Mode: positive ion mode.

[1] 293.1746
293.175/939 C17H25O4+ precursor
275.200/277
275.164/544 C17H23O3+
247.170/332 C16H23O2+
233.153/316 C15H21O2+
215.143/257 C15H19O+
191.106/428 C12H15O2+
175.112/999 C12H15O+
173.132/246 C13H17+
159.117/539 C12H15+
145.101/297 C11H13+
133.101/679 C10H13+
121.101/336 C9H13+
119.086/306 C9H11+
-> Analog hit: Dihydroartemisinin | CC1CCC2C(C)C(O)OC3OC4(C)CCC1C32OO4 | [M+H-H2O]+ | delta +26.0157 | +C2H2. That gives C17H25O4+. The link is tentative. RT = 528 s

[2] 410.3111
410.313/47 C20H44NO7+ precursor
365.290/480 C19H41O6+
259.227/52 C15H31O3+
239.149/335 C10H23O6+
215.200/109 C13H27O2+
195.123/38
177.112/135 C8H17O4+
171.174/43 C11H23O+
151.096/36
133.086/639 C6H13O3+
117.091/35
107.070/35
89.060/999 C4H9O2+
85.101/273 C6H13+
-> C20H44NO7+; most likely C20H40O7 as [M+NH4]+. No structure assigned. Class: Carboxylic acids and derivatives. RT = 631 s.
Possible structures for C20H40O7 [M+NH4]+ (probability): CCCCCCCCCOCCOCCOCCOCCOCCOC=O (in silico) (14%); none of these (86%)

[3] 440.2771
440.283/167
422.268/87 C20H41NO6P+
399.218/20
257.212/41 C15H29O3+
184.073/999 C5H15NO4P+
125.000/50 C2H6O4P+
104.107/884 C5H14NO+
95.085/25
86.096/204 C5H12N+
-> Level 3: LPC 12:0 | C20H42NO7P | [M+H]+. RT = 531 s

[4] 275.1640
275.164/999 C17H23O3+ precursor
257.190/220
257.154/478 C17H21O2+
229.159/275 C16H21O+
217.123/255 C14H17O2+
215.143/221 C15H19O+
205.122/276 C13H17O2+
201.127/204 C14H17O+
173.132/220 C13H17+
171.117/193 C13H15+
159.117/268 C12H15+
157.101/221 C12H13+
145.101/214 C11H13+
121.101/221 C9H13+
-> The ion is C17H23O3+. RT = 555 s

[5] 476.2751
476.273/232 C21H44NNaO7P+ precursor
433.233/999 C19H39NaO7P+
415.223/278 C19H37NaO6P+
313.274/284 C19H37O3+
195.003/37 C3H9NaO6P+
124.910/34
120.966/95
-> LPE 16:0, C21H44NO7P, [M+Na]+ (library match). RT = 613 s

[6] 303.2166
285.221/90
257.227/23
159.117/21
145.086/274 C7H13O3+
135.117/21
121.101/23
109.101/28
107.086/22
89.023/999 C3H5O3+
-> C16H31O5+; most likely C16H30O5 as [M+H]+. No structure assigned. RT = 650 s

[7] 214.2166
214.217/999 C13H28NO+ precursor
158.027/50
144.138/21
141.000/106
102.091/786 C5H12NO+
95.049/52
85.065/17
-> C13H28NO+; most likely C13H27NO as [M+H]+. No structure assigned. Class: Fatty Acyls. RT = 601 s.
Possible structures for C13H27NO [M+H]+ (probability): N-octylpentanamide, CCCCCCCCNC(=O)CCCC (6%); 3-methyl-N-octylbutanamide, CCCCCCCCNC(=O)CC(C)C (5%); none of these (89%)

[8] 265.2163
265.217/839 C17H29O2+ precursor
219.175/301 C15H23O+
209.116/649
189.164/412 C14H21+
151.148/918 C11H19+
149.133/342 C11H17+
135.044/351
123.117/318 C9H15+
123.081/500 C8H11O+
121.101/357 C9H13+
111.117/512 C8H15+
109.101/834 C8H13+
97.065/490 C6H9O+
95.086/999 C7H11+
-> The ion is C17H29O2+. RT = 585 s

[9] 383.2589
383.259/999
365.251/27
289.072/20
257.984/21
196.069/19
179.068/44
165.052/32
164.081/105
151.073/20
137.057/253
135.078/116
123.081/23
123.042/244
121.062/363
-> Unknown. RT = 590 s

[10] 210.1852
210.185/999 C13H24NO+ precursor
198.080/67
192.174/34 C13H22N+
178.099/63
167.093/33
163.148/33 C12H19+
121.101/33 C9H13+
109.101/72 C8H13+
107.085/33 C8H11+
95.085/146 C7H11+
93.070/40 C7H9+
84.081/29 C5H10N+
83.086/60 C6H11+
81.070/118 C6H9+
-> The ion is C13H24NO+. RT = 548 s

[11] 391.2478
391.249/970 C23H35O5+ precursor
321.170/54 C18H25O5+
209.117/455 C12H17O3+
183.138/56 C11H19O2+
181.122/340 C11H17O2+
180.115/32
167.034/95 C8H7O4+
153.091/55 C9H13O2+
149.023/999 C8H5O3+
141.055/34
113.060/50 C6H9O2+
97.065/34
95.086/29
83.013/41 C4H3O2+
-> C23H35O5+; most likely C23H34O5 as [M+H]+. No structure assigned. RT = 560 s

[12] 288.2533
288.254/345 C16H34NO3+ precursor
270.243/444 C16H32NO2+
239.164/97
144.102/135 C7H14NO2+
135.117/59 C10H15+
118.123/999 C6H16NO+
107.085/28
106.086/275 C4H12NO2+
101.096/26
100.112/215 C6H14N+
88.076/96 C4H10NO+
85.101/33
83.086/415 C6H11+
81.070/26
-> C16H34NO3+; most likely C16H33NO3 as [M+H]+. No structure assigned. Class: Fatty Acyls. RT = 539 s

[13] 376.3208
376.321/696 C24H42NO2+ precursor
308.259/48 C19H34NO2+
184.133/771 C10H18NO2+
116.071/999 C5H10NO2+
98.060/312 C5H8NO+
87.044/39
-> C24H42NO2+; most likely C24H41NO2 as [M+H]+. No structure assigned. RT = 568 s

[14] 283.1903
255.174/49
251.164/29
219.138/34
177.128/34
149.096/999 C10H13O+
147.080/37
121.101/32
121.065/553 C8H9O+
109.065/70 C7H9O+
107.049/54 C7H7O+
93.070/61 C7H9+
91.054/48 C7H7+
-> C16H27O4+; most likely C16H26O4 as [M+H]+. No structure assigned. RT = 561 s

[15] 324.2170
307.190/333 C18H27O4+
289.180/250 C18H25O3+
271.170/63 C18H23O2+
261.185/176 C17H25O2+
249.149/89 C15H21O3+
243.174/70 C17H23O+
233.154/999 C15H21O2+
231.138/60 C15H19O2+
205.159/114 C14H21O+
203.143/71 C14H19O+
155.107/56 C9H15O2+
121.101/74 C9H13+
109.101/57 C8H13+
95.085/85 C7H11+
-> C18H30NO4+; most likely C18H26O4 as [M+NH4]+. No structure assigned. RT = 557 s

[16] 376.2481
376.254/219
359.185/111
341.174/60
331.191/999 C20H27O4+
313.180/221 C20H25O3+
302.903/219
269.190/156 C19H25O+
267.175/52 C19H23O+
223.985/62
203.070/112 C12H11O3+
185.097/84 C13H13O+
159.080/152 C11H11O+
111.117/253 C8H15+
109.101/158 C8H13+
-> The ion is C22H34NO4+. RT = 540 s

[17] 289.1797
289.180/999 C18H25O3+ precursor
271.169/685 C18H23O2+
253.159/134 C18H21O+
243.174/250 C17H23O+
229.159/215 C16H21O+
189.127/122 C13H17O+
187.112/149
185.133/129 C14H17+
173.096/133 C12H13O+
159.117/136 C12H15+
149.060/167 C9H9O2+
145.101/161 C11H13+
121.101/126 C9H13+
109.065/129
-> Level 3: related to the [M+H]+ ion of 3,8,12,16-tetramethyl-7,18-dioxatricyclo[13.3.0.06,8]octadeca-2,11,15-trien-17-one, CC1=CCCC2(C)OC2CCC(C)=CC2OC(=O)C(C)=C2CC1, with -C2H4 (-28.0313 Da). Likely C18H24O3, observed as [M+H]+. The scaffold is a hypothesis. RT = 546 s

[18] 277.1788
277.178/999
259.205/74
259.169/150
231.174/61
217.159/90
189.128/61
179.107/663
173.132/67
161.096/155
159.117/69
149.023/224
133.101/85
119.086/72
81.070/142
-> No annotation. RT = 558 s

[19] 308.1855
308.190/193
291.195/273
291.159/999 C17H23O4+
290.183/124
273.185/244
273.149/238 C17H21O3+
245.153/129 C16H21O2+
231.138/118 C15H19O2+
193.086/836 C11H13O3+
185.060/94
161.060/215 C10H9O2+
151.075/139 C9H11O2+
121.101/106 C9H13+
99.081/259 C6H11O+
-> C17H26NO4+; most likely C17H22O4 as [M+NH4]+. No structure assigned. RT = 537 s

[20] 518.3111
518.311/999 C29H44NO7+ precursor
500.301/645 C29H42NO6+
482.292/51
440.280/169 C27H38NO4+
422.267/102 C24H38O6+•
327.195/60 C21H27O3+
254.140/73 C13H20NO4+
194.118/89 C11H16NO2+
154.086/61 C8H12NO2+
140.070/254 C7H10NO2+
97.065/316 C6H9O+
94.065/54 C6H8N+
82.065/201 C5H8N+
80.050/325 C5H6N+
-> The ion is C29H44NO7+. RT = 569 s

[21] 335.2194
335.219/999 C18H32NaO4+ precursor
317.209/317 C18H30NaO3+
291.980/18
289.213/46 C17H30NaO2+
275.161/25 C15H24NaO3+
273.219/82 C17H30NaO+
271.122/19
247.203/398 C15H28NaO+
145.102/19 C11H13+
128.970/18
123.081/31 C8H11O+
111.005/28 C3H4NaO3+
109.065/20 C7H9O+
-> C18H32NaO4+; most likely C18H32O4 as [M+Na]+. No structure assigned. RT = 582 s

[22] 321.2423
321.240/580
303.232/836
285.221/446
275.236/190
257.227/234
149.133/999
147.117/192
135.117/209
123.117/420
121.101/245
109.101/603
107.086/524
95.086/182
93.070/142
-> Unassigned. RT = 615 s

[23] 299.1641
299.164/999 C19H23O3+ precursor
281.154/266 C19H21O2+
263.143/183 C19H19O+
253.159/214 C18H21O+
239.143/226 C17H19O+
197.096/154 C14H13O+
173.096/323 C12H13O+
171.080/353
159.081/141 C11H11O+
147.080/620 C10H11O+
145.065/311 C10H9O+
135.080/141 C9H11O+
121.065/346 C8H9O+
93.070/138 C7H9+
-> Level 3: related to the [M+H-H2O]+ ion of Corticosterone, CC12CCC(=O)C=C1CCC1C2C(O)CC2(C)C(C(=O)CO)CCC12, with -C2H6 (-30.0470 Da). That gives C19H23O3+. The link is tentative. RT = 545 s

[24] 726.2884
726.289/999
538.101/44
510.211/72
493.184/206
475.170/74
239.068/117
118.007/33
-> No confident match or formula. RT = 571 s

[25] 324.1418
324.142/373 C14H23NNaO6+ precursor
279.120/54 C13H20NaO5+
277.141/756
155.032/999 C5H8NaO4+
133.049/28
123.117/603 C9H15+
115.039/133 C5H7O3+
95.085/28
81.070/166 C6H9+
-> C14H23NNaO6+; most likely C14H23NO6 as [M+Na]+. No structure assigned. Class: Fatty Acyls. RT = 585 s

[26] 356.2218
356.223/999 C22H30NO3+ precursor
338.212/339 C22H28NO2+
320.201/301 C22H26NO+
315.195/363 C20H27O3+
315.158/48
302.191/74 C22H24N+
297.185/210 C20H25O2+
294.221/410 C21H28N+
251.165/49 C15H23O3+
233.154/85 C15H21O2+
159.117/41 C12H15+
121.101/31 C9H13+
119.086/36 C9H11+
95.086/29 C7H11+
-> The ion is C22H30NO3+. RT = 549 s

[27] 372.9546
372.955/63 C13H15Br2N2O+ precursor
355.191/91
327.195/38
299.902/999 C10H8Br2N+
295.170/36
220.984/459 C10H8BrN+•
171.117/35
157.101/43 C12H13+
145.101/41 C11H13+
119.086/43 C9H11+
107.086/51 C8H11+
95.086/44 C7H11+
93.070/34
81.070/34
-> C13H15Br2N2O+; most likely C13H14Br2N2O as [M+H]+. No structure assigned. Class: Indoles and derivatives. RT = 540 s

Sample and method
Source given for the study: environmental samples
Instrument: Q Exactive
Setting: oxycline
Extract: solid phase extraction (PPL), methanol
Method: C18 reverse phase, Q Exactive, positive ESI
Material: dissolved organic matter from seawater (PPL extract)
Project: Lab ETNP 2017 and 2018
MassIVE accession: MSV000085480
